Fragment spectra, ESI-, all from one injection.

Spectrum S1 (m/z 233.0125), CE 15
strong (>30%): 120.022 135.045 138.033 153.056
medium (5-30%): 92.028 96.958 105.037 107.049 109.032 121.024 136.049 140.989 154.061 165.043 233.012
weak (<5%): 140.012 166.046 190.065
Likely formula C8H10O6S ([M-H]-, ion C8H9O6S-). Likely class: Organic sulfuric acids and derivatives. Retention time: 1.8 min.
Peak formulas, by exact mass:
  107.049: C7H7O-
  135.045: C8H7O2-
  153.056: C8H9O3-
  233.012: C8H9O6S- precursor
Candidates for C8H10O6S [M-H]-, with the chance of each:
  vanillyl alcohol 4-sulfate, COc1cc(CO)ccc1OS(=O)(=O)O, p=0.47
  something else, p=0.53

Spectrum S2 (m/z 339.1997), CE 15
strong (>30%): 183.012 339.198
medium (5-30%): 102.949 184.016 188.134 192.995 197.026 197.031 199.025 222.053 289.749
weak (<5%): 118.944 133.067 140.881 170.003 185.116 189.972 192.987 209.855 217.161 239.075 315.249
Likely formula C19H32O3S ([M-H]-, ion C19H31O3S-). Likely class: Benzene and substituted derivatives. Retention time: 8.9 min.
Peak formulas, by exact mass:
  133.067: C9H9O-
  183.012: C8H7O3S-
  217.161: C15H21O-
  239.075: C12H15O3S-
  339.198: C19H31O3S- precursor
Candidates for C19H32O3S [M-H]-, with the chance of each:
  4-tridecylbenzenesulfonic acid, CCCCCCCCCCCCCc1ccc(S(=O)(=O)O)cc1, p=0.46
  3-tridecylbenzenesulfonic acid, CCCCCCCCCCCCCc1cccc(S(=O)(=O)O)c1, p=0.04
  something else, p=0.50

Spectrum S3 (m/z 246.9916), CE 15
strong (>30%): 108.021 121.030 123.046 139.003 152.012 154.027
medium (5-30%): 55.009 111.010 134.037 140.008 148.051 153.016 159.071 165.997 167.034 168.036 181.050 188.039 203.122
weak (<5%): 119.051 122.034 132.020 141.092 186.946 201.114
Likely formula C8H8O7S ([M-H]-, ion C8H7O7S-). Retention time: 2.1 min.
Peak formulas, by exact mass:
  111.010: C5H3O3-
  121.030: C7H5O2-
  123.046: C7H7O2-
  167.034: C8H7O4-
Candidates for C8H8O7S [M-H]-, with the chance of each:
  vanillic acid sulfateacid lactone, COc1cc(C(=O)O)ccc1OS(=O)(=O)O, p=0.17
  4-methoxy-3-(sulfooxy)benzoic acid, COc1ccc(C(=O)O)cc1OS(=O)(=O)O, p=0.05
  something else, p=0.78

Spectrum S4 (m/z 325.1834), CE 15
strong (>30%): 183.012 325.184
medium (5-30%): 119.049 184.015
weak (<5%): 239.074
Likely formula C18H30O3S ([M-H]-, ion C18H29O3S-). Retention time: 8.0 min.
Peak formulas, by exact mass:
  119.049: C8H7O-
  183.012: C8H7O3S-
  239.074: C12H15O3S-
  325.184: C18H29O3S- precursor
Candidates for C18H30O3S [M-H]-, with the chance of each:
  4-dodecan-6-ylbenzenesulfonic acid, CCCCCCC(CCCCC)c1ccc(S(=O)(=O)O)cc1, p=0.24
  4-dodecan-3-ylbenzenesulfonic acid, CCCCCCCCCC(CC)c1ccc(S(=O)(=O)O)cc1, p=0.13
  4-dodecan-5-ylbenzenesulfonic acid, CCCCCCCC(CCCC)c1ccc(S(=O)(=O)O)cc1, p=0.11
  Dodecylbenzenesulfonic acid, CCCCCCCCCCCCc1ccc(S(=O)(=O)O)cc1, p=0.05
  4-dodecan-4-ylbenzenesulfonic acid, CCCCCCCCC(CCC)c1ccc(S(=O)(=O)O)cc1, p=0.04
  something else, p=0.43

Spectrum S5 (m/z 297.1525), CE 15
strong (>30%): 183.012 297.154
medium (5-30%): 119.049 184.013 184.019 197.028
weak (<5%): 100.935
Likely formula C16H26O3S ([M-H]-, ion C16H25O3S-). Likely class: Benzene and substituted derivatives. Retention time: 11.2 min.
Peak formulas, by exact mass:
  119.049: C8H7O-
  183.012: C8H7O3S-
  197.028: C9H9O3S-
  297.154: C16H25O3S- precursor
Candidates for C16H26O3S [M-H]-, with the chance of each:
  4-decan-3-ylbenzenesulfonic acid, CCCCCCCC(CC)c1ccc(S(=O)(=O)O)cc1, p=0.18
  4-decan-2-ylbenzenesulfonic acid, CCCCCCCCC(C)c1ccc(S(=O)(=O)O)cc1, p=0.07
  4-decylbenzenesulfonic acid, CCCCCCCCCCc1ccc(S(=O)(=O)O)cc1, p=0.05
  4-decan-5-ylbenzenesulfonic acid, CCCCCC(CCCC)c1ccc(S(=O)(=O)O)cc1, p=0.04
  C10-LAS, CCCCCCC(CCC)c1ccc(S(=O)(=O)O)cc1, p=0.04
  something else, p=0.62

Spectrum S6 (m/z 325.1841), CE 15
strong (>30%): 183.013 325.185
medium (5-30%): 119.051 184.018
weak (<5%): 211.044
Likely formula C18H30O3S ([M-H]-, ion C18H29O3S-). Likely class: Benzene and substituted derivatives. Retention time: 8.1 min.
Peak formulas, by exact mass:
  119.051: C8H7O-
  183.013: C8H7O3S-
  211.044: C10H11O3S-
  325.185: C18H29O3S- precursor
Candidates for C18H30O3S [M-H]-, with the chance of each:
  4-dodecan-6-ylbenzenesulfonic acid, CCCCCCC(CCCCC)c1ccc(S(=O)(=O)O)cc1, p=0.24
  4-dodecan-3-ylbenzenesulfonic acid, CCCCCCCCCC(CC)c1ccc(S(=O)(=O)O)cc1, p=0.13
  4-dodecan-5-ylbenzenesulfonic acid, CCCCCCCC(CCCC)c1ccc(S(=O)(=O)O)cc1, p=0.11
  Dodecylbenzenesulfonic acid, CCCCCCCCCCCCc1ccc(S(=O)(=O)O)cc1, p=0.05
  4-dodecan-4-ylbenzenesulfonic acid, CCCCCCCCC(CCC)c1ccc(S(=O)(=O)O)cc1, p=0.04
  something else, p=0.43

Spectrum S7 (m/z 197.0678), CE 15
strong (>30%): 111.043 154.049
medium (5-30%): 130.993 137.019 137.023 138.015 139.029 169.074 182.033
Likely formula C7H10N4O3 ([M-H]-, ion C7H9N4O3-). Retention time: 1.7 min.
Peak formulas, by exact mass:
  169.074: C6H9N4O2-
Candidates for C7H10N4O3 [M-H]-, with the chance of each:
  CN(C=O)c1c(N)[nH]c(=O)n(C)c1=O, p=0.05
  CNc1[nH]c(=O)[nH]c(=O)c1N(C)C=O, p=0.05
  6-Amino-5-(N-methylformylamino)-1-methyluracil, CN(C=O)c1c(N)n(C)c(=O)[nH]c1=O, p=0.04
  6-Amino-5-formamido-1,3-dimethyluracil, Cn1c(N)c(NC=O)c(=O)n(C)c1=O, p=0.03
  something else, p=0.83

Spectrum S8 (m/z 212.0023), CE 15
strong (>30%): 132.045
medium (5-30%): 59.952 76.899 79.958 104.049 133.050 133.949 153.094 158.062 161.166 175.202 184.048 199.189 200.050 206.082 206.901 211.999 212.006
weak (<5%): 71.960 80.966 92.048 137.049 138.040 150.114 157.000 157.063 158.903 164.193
Likely formula C8H7NO4S ([M-H]-, ion C8H6NO4S-). Retention time: 2.5 min.
Peak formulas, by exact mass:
  80.966: HO3S-
  132.045: C8H6NO-
Candidates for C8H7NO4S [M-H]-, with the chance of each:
  Indoxyl sulfate, O=S(=O)(O)Oc1c[nH]c2ccccc12, p=0.25
  1H-indol-6-yl hydrogen sulfate, O=S(=O)(O)Oc1ccc2cc[nH]c2c1, p=0.04
  something else, p=0.71

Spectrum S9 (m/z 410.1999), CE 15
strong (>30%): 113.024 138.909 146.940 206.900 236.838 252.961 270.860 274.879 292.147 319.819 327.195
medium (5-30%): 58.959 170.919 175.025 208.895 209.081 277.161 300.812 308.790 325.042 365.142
No confident match or formula. Retention time: 8.2 min.

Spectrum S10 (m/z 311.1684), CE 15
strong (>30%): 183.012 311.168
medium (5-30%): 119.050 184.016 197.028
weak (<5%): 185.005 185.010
Likely formula C17H28O3S ([M-H]-, ion C17H27O3S-). Likely class: Benzene and substituted derivatives. Retention time: 12.6 min.
Peak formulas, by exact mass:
  119.050: C8H7O-
  183.012: C8H7O3S-
  197.028: C9H9O3S-
  311.168: C17H27O3S- precursor
Candidates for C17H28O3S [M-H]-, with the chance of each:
  4-undecan-3-ylbenzenesulfonic acid, CCCCCCCCC(CC)c1ccc(S(=O)(=O)O)cc1, p=0.13
  4-undecan-6-ylbenzenesulfonic acid, CCCCCC(CCCCC)c1ccc(S(=O)(=O)O)cc1, p=0.11
  C11-LAS, CCCCCCC(CCCC)c1ccc(S(=O)(=O)O)cc1, p=0.07
  4-undecan-2-ylbenzenesulfonic acid, CCCCCCCCCC(C)c1ccc(S(=O)(=O)O)cc1, p=0.07
  something else, p=0.62

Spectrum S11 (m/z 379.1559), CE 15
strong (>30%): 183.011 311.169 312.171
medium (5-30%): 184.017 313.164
Likely formula C17H28O3S ([M-H+HCOONa]-, ion C18H28NaO5S-). Likely class: Benzene and substituted derivatives. Another ion of the same compound would help confirm this. Retention time: 13.0 min.

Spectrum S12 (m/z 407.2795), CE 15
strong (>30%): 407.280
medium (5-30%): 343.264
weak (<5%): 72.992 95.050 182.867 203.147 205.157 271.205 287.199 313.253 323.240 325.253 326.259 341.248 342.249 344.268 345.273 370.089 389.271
Ion formula C24H39O5-; adduct and structure open. Likely class: Steroids and steroid derivatives. Retention time: 6.6 min.
Peak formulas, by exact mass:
  72.992: C2HO3-
  95.050: C6H7O-
  271.205: C19H27O-
  313.253: C22H33O-
  323.240: C23H31O-
  325.253: C23H33O-
  341.248: C23H33O2-
  343.264: C23H35O2-
  389.271: C24H37O4-
  407.280: C24H39O5- precursor

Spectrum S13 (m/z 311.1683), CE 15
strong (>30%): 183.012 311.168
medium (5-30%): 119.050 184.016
Likely formula C17H28O3S ([M-H]-, ion C17H27O3S-). Likely class: Benzene and substituted derivatives. Retention time: 12.9 min.
Peak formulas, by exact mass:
  119.050: C8H7O-
  183.012: C8H7O3S-
  311.168: C17H27O3S- precursor
Candidates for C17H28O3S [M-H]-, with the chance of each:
  4-undecan-3-ylbenzenesulfonic acid, CCCCCCCCC(CC)c1ccc(S(=O)(=O)O)cc1, p=0.13
  4-undecan-6-ylbenzenesulfonic acid, CCCCCC(CCCCC)c1ccc(S(=O)(=O)O)cc1, p=0.11
  C11-LAS, CCCCCCC(CCCC)c1ccc(S(=O)(=O)O)cc1, p=0.07
  4-undecan-2-ylbenzenesulfonic acid, CCCCCCCCCC(C)c1ccc(S(=O)(=O)O)cc1, p=0.07
  something else, p=0.62

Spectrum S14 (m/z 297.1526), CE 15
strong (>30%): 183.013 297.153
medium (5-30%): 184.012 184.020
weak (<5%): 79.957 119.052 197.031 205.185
Likely formula C16H26O3S ([M-H]-, ion C16H25O3S-). Likely class: Benzene and substituted derivatives. Retention time: 11.4 min.
Peak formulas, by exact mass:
  183.013: C8H7O3S-
  297.153: C16H25O3S- precursor
Candidates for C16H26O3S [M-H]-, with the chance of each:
  4-decylbenzenesulfonic acid, CCCCCCCCCCc1ccc(S(=O)(=O)O)cc1, p=0.33
  4-decan-3-ylbenzenesulfonic acid, CCCCCCCC(CC)c1ccc(S(=O)(=O)O)cc1, p=0.04
  something else, p=0.63

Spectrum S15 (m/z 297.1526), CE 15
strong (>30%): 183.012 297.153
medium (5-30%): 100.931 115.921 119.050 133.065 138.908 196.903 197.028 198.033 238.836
Likely formula C16H26O3S ([M-H]-, ion C16H25O3S-). Likely class: Benzene and substituted derivatives. Retention time: 9.6 min.
Peak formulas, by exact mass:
  119.050: C8H7O-
  133.065: C9H9O-
  183.012: C8H7O3S-
  197.028: C9H9O3S-
  297.153: C16H25O3S- precursor
Candidates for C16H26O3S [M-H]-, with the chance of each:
  4-decan-5-ylbenzenesulfonic acid, CCCCCC(CCCC)c1ccc(S(=O)(=O)O)cc1, p=0.08
  4-decan-3-ylbenzenesulfonic acid, CCCCCCCC(CC)c1ccc(S(=O)(=O)O)cc1, p=0.05
  4-(7-methylnonan-3-yl)benzenesulfonic acid, CCC(C)CCCC(CC)c1ccc(S(=O)(=O)O)cc1, p=0.04
  something else, p=0.83

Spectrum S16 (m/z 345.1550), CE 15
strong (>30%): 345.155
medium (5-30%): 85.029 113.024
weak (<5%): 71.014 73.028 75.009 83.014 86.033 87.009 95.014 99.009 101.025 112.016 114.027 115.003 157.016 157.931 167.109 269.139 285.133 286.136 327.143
Ion formula C16H25O8-; adduct and structure open. Retention time: 4.9 min.
Peak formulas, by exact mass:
  71.014: C3H3O2-
  73.028: C3H5O2-
  75.009: C2H3O3-
  83.014: C4H3O2-
  85.029: C4H5O2-
  87.009: C3H3O3-
  95.014: C5H3O2-
  99.009: C4H3O3-
  101.025: C4H5O3-
  113.024: C5H5O3-
  115.003: C4H3O4-
  157.016: C6H5O5-
  167.109: C10H15O2-
  269.139: C14H21O5-
  285.133: C14H21O6-
  327.143: C16H23O7-
  345.155: C16H25O8- precursor

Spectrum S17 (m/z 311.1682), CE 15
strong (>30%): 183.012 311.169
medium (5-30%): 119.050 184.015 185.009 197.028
Likely formula C17H28O3S ([M-H]-, ion C17H27O3S-). Likely class: Benzene and substituted derivatives. Retention time: 12.8 min.
Peak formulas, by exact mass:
  119.050: C8H7O-
  183.012: C8H7O3S-
  197.028: C9H9O3S-
  311.169: C17H27O3S- precursor
Candidates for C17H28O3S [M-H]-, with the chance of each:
  4-undecan-3-ylbenzenesulfonic acid, CCCCCCCCC(CC)c1ccc(S(=O)(=O)O)cc1, p=0.13
  4-undecan-6-ylbenzenesulfonic acid, CCCCCC(CCCCC)c1ccc(S(=O)(=O)O)cc1, p=0.11
  C11-LAS, CCCCCCC(CCCC)c1ccc(S(=O)(=O)O)cc1, p=0.07
  4-undecan-2-ylbenzenesulfonic acid, CCCCCCCCCC(C)c1ccc(S(=O)(=O)O)cc1, p=0.07
  something else, p=0.62

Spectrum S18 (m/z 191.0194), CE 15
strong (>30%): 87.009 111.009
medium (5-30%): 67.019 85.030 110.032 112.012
C6H8O7, [M-H]-: Citric acid or an isomer (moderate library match). O=C(O)CC(O)(CC(=O)O)C(=O)O. Compound class: Organic acids and derivatives > Carboxylic acids and derivatives. Retention time: 1.0 min.
Peak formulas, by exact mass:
  67.019: C4H3O-
  85.030: C4H5O2-
  87.009: C3H3O3-
  111.009: C5H3O3-

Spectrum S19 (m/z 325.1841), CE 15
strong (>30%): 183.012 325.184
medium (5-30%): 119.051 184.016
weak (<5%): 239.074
Likely formula C18H30O3S ([M-H]-, ion C18H29O3S-). Retention time: 7.8 min.
Peak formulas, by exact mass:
  119.051: C8H7O-
  183.012: C8H7O3S-
  239.074: C12H15O3S-
  325.184: C18H29O3S- precursor
Candidates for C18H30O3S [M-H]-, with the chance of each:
  4-dodecan-6-ylbenzenesulfonic acid, CCCCCCC(CCCCC)c1ccc(S(=O)(=O)O)cc1, p=0.24
  4-dodecan-3-ylbenzenesulfonic acid, CCCCCCCCCC(CC)c1ccc(S(=O)(=O)O)cc1, p=0.13
  4-dodecan-5-ylbenzenesulfonic acid, CCCCCCCC(CCCC)c1ccc(S(=O)(=O)O)cc1, p=0.11
  Dodecylbenzenesulfonic acid, CCCCCCCCCCCCc1ccc(S(=O)(=O)O)cc1, p=0.05
  4-dodecan-4-ylbenzenesulfonic acid, CCCCCCCCC(CCC)c1ccc(S(=O)(=O)O)cc1, p=0.04
  something else, p=0.43

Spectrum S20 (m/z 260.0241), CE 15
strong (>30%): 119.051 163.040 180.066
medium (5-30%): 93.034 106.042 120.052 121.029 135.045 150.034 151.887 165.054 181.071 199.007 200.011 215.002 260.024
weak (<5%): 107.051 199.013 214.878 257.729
Ion formula C9H10NO6S-; adduct and structure open. Likely class: Carboxylic acids and derivatives. Retention time: 1.2 min.
Peak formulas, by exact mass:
  93.034: C6H5O-
  107.051: C7H7O-
  119.051: C8H7O-
  121.029: C7H5O2-
  135.045: C8H7O2-
  163.040: C9H7O3-
  180.066: C9H10NO3-
  199.007: C8H7O4S-
  215.002: C8H7O5S-
  260.024: C9H10NO6S- precursor

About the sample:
MS platform: Waters SYNAPT G2-S
